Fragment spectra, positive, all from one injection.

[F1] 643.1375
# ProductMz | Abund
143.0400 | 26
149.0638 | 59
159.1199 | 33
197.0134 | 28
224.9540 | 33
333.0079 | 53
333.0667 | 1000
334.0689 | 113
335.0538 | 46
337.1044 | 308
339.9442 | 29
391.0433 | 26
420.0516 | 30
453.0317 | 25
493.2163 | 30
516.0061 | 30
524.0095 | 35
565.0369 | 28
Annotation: Composition C24H28N8NaO8S2+; not identified further. Retention 3.2 min.
Peak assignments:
  149.0638: C6H13O2S+

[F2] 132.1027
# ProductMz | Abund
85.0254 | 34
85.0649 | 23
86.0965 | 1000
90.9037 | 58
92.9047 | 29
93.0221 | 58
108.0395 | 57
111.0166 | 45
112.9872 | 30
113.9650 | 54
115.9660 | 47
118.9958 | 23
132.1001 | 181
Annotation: Ion C6H14NO2+, likely [M+H]+ of C6H13NO2; structure open. Class: Carboxylic acids and derivatives. Retention 4.7 min.
Chance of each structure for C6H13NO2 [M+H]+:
  Isoleucine, CCC(C)C(N)C(=O)O, p=0.15
  Leucine, CC(C)CC(N)C(=O)O, p=0.06
  other, p=0.79
Peak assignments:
  86.0965: C5H12N+ (CH2O2 lost)

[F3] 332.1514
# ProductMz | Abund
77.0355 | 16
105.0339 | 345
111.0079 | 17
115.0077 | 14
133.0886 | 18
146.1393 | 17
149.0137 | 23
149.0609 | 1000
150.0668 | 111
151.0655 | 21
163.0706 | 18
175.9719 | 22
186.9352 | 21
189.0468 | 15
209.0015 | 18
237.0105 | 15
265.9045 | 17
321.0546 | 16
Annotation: Diethylene glycol dibenzoate, O=C(OCCOCCOC(=O)c1ccccc1)c1ccccc1; C18H18O5, [M+NH4]+. No standard was run. Retention 1.7 min.
Chance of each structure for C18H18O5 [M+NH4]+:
  Diethylene glycol dibenzoate, O=C(OCCOCCOC(=O)c1ccccc1)c1ccccc1, p=0.95
  other, p=0.05
Peak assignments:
  149.0609: C9H9O2+ (*CCOC(=O)c1ccccc1)
  105.0339: C7H5O+ benzoyl

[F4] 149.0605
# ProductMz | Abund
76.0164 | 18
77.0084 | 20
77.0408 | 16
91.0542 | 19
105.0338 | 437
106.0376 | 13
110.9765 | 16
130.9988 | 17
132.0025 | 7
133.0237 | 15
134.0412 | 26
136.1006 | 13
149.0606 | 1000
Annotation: Ion C9H9O2+, likely [M+H]+ of C9H8O2; structure open. Retention 2.7 min.
Chance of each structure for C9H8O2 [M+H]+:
  Cinnamic acid, O=C(O)C=Cc1ccccc1, p=0.43
  Vinyl benzoate, C=COC(=O)c1ccccc1, p=0.11
  2,3-dihydrocyclohepta[b][1,4]dioxine, C1=CC=CC2=C(C=1)OCCO2, p=0.07
  other, p=0.39
Peak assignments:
  149.0606: precursor
  105.0338: C7H5O+ (C2H4O lost)
  91.0542: C7H7+ (C2H2O2 lost)

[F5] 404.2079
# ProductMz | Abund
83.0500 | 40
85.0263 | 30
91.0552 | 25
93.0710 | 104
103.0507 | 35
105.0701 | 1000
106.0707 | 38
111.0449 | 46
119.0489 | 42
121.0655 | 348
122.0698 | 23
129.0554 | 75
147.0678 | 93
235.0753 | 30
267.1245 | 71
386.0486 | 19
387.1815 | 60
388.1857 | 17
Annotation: Ion C22H30NO6+, likely [M+NH4]+ of C22H26O6; structure open. Retention 4.0 min.
Chance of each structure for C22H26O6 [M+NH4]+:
  Cc1ccc(C2OC3COC(c4ccc(C)cc4)OC3C(C(O)CO)O2)cc1, p=0.47
  Cc1ccc(C2OCC(C(O)C(O)C3COC(c4ccc(C)cc4)O3)O2)cc1, p=0.09
  Cc1ccccc1C1OC2COC(c3ccccc3C)OC2C(C(O)CO)O1, p=0.04
  Cc1ccc(C2OCC(C3OC(c4ccc(C)cc4)OC3C(O)CO)O2)cc1, p=0.03
  other, p=0.37
Peak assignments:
  387.1815: C22H27O6+ (NH3 lost)
  267.1245: C14H19O5+
  129.0554: C6H9O3+
  121.0655: C8H9O+
  119.0489: C8H7O+
  111.0449: C6H7O2+
  105.0701: C8H9+
  93.0710: C7H9+

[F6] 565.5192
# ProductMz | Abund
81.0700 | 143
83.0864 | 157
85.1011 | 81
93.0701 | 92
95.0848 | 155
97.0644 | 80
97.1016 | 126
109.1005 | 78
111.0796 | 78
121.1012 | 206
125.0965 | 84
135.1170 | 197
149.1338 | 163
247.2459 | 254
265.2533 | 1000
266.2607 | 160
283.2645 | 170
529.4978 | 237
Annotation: Composition C36H69O4+; not identified further. Class: Fatty Acyls. Retention 9.7 min.
Peak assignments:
  529.4978: C36H65O2+ (2 H2O lost)
  283.2645: C18H35O2+
  265.2533: C18H33O+
  149.1338: C11H17+
  135.1170: C10H15+
  125.0965: C8H13O+
  121.1012: C9H13+
  111.0796: C7H11O+
  109.1005: C8H13+
  97.1016: C7H13+
  97.0644: C6H9O+
  95.0848: C7H11+
  93.0701: C7H9+
  85.1011: C6H13+
  83.0864: C6H11+
  81.0700: C6H9+

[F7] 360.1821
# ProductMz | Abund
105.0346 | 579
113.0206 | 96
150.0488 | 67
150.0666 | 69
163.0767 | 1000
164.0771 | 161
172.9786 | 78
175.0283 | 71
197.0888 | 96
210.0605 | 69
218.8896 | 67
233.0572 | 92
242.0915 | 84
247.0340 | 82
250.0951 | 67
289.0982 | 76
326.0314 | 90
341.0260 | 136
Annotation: Composition C20H26NO5+; not identified further. Retention 2.6 min.
Peak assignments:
  163.0767: C10H11O2+
  105.0346: C7H5O+

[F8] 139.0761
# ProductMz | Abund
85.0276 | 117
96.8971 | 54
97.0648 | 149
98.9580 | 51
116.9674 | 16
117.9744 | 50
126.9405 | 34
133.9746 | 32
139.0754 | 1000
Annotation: Ion C8H11O2+, likely [M+H]+ of C8H10O2; structure open. Retention 9.1 min.
Chance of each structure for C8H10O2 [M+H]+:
  3-Acetyl-2,5-dimethylfuran, CC(=O)c1cc(C)oc1C, p=0.44
  (2-ethenylcyclobuten-1-yl) acetate, C=CC1=C(OC(C)=O)CC1, p=0.05
  2-ethenylbuta-1,3-dienyl acetate, C=CC(C=C)=COC(C)=O, p=0.03
  other, p=0.48
Peak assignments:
  139.0754: precursor
  97.0648: C6H9O+ (C2H2O lost)
  85.0276: C4H5O2+ (C4H6 lost)

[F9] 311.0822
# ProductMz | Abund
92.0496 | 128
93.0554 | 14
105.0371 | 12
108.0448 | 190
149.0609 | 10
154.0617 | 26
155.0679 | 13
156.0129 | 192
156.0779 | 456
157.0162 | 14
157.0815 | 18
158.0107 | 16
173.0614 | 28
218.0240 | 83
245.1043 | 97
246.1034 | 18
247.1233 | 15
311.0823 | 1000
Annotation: C12H14N4O4S, seen as [M+H]+. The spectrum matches Sulfadimethoxine, COc1cc(NS(=O)(=O)c2ccc(N)cc2)nc(OC)n1 (MSI level 2). The isomer Sulfadoxine (COc1ncnc(NS(=O)(=O)c2ccc(N)cc2)c1OC) fits about as well. Retention 3.2 min.
Peak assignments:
  311.0823: precursor
  245.1043: C12H13N4O2+ (H2O2S lost)
  218.0240: C6H8N3O4S+ (C6H7N lost)
  156.0779: C6H10N3O2+
  154.0617: C6H8N3O2+
  108.0448: C6H6NO+
  92.0496: C6H6N+

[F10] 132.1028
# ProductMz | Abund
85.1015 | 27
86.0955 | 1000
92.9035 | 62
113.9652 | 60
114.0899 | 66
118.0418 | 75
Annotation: Ion C6H14NO2+, likely [M+H]+ of C6H13NO2; structure open. Retention 5.3 min.
Chance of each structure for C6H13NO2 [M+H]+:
  Leucine, CC(C)CC(N)C(=O)O, p=0.18
  Isoleucine, CCC(C)C(N)C(=O)O, p=0.04
  other, p=0.78
Peak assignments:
  86.0955: C5H12N+ (CH2O2 lost)

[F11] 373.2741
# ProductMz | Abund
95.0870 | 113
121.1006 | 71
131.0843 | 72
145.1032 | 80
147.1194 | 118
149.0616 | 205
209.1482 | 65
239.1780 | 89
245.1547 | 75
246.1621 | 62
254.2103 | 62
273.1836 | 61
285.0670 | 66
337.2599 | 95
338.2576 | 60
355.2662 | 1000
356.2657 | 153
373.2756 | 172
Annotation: Composition C24H37O3+; not identified further. Retention 3.9 min.
Peak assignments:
  373.2756: precursor
  355.2662: C24H35O2+ (H2O lost)
  273.1836: C18H25O2+
  245.1547: C16H21O2+
  239.1780: C18H23+
  121.1006: C9H13+

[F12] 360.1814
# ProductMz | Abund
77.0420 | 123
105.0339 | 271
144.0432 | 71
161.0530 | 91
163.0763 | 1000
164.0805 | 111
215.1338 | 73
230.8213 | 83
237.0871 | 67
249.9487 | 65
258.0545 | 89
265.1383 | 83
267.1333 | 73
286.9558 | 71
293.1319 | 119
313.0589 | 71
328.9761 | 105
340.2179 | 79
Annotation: Composition C20H26NO5+; not identified further. Retention 4.3 min.
Peak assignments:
  163.0763: C10H11O2+
  105.0339: C7H5O+

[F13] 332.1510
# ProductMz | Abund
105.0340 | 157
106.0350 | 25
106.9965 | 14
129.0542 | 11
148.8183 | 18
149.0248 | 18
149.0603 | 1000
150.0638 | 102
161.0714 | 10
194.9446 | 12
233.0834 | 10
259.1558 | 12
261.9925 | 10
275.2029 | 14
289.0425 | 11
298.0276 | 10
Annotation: Diethylene glycol dibenzoate, O=C(OCCOCCOC(=O)c1ccccc1)c1ccccc1; C18H18O5, [M+NH4]+. No standard was run. Retention 1.2 min.
Chance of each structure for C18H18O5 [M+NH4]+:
  Diethylene glycol dibenzoate, O=C(OCCOCCOC(=O)c1ccccc1)c1ccccc1, p=0.97
  other, p=0.03
Peak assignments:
  149.0603: C9H9O2+ (*CCOC(=O)c1ccccc1)
  105.0340: C7H5O+ benzoyl

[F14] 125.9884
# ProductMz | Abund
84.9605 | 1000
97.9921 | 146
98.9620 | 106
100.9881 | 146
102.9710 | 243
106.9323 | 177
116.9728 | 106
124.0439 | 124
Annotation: No confident match or formula. Retention 4.9 min.

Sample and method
Instrument: maXis
Sample metadata: run type: blank
Study: CMI - UVA Fecal Metabolomics 10.11.2018
